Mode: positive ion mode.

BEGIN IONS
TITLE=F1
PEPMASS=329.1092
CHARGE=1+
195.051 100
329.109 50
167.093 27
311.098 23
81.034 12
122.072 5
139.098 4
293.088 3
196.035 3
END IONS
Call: Ion C12H17N4O7+, likely [M+H]+ of C12H16N4O7; structure open. Likely class: Pteridines and derivatives. Confidence 0.93. Retention time: 1.0 min.
Chance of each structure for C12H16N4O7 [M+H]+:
- Cc1nc2c(=O)[nH]c(=O)[nH]c2n(CC(O)C(O)C(O)CO)c1=O: 46%
- something else: 54%
Peak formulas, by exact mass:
- 329.109: precursor
- 311.098: C12H15N4O6+
- 195.051: C7H7N4O3+
- 167.093: C7H11N4O+
- 139.098: C6H11N4+
- 122.072: C6H8N3+
- 81.034: C5H5O+

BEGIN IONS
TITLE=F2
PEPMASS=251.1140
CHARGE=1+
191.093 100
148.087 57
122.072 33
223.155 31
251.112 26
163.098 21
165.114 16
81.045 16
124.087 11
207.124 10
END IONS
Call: Precursor ion composition C11H15N4O3+; no structure assigned. Retention time: 1.0 min.
Peak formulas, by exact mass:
- 251.112: precursor
- 207.124: C10H15N4O+
- 191.093: C9H11N4O+
- 165.114: C8H13N4+
- 163.098: C8H11N4+
- 148.087: C8H10N3+
- 124.087: C6H10N3+
- 122.072: C6H8N3+
- 81.045: C4H5N2+

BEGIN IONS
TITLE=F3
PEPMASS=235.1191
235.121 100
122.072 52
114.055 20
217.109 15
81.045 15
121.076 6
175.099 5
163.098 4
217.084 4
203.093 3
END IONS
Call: Unknown. Retention time: 1.1 min.

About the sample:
Source given for the study: Bacillariophyta
MS platform: Q Exactive
Preparation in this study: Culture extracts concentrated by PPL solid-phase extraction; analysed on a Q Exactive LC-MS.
Study design: The design appears to include several culture groups (coded 1, 2 and C) with blanks and a pooled QC.
Extract: PPL solid-phase extraction
Project: Non-targeted metabolomics of diatom culture extracts
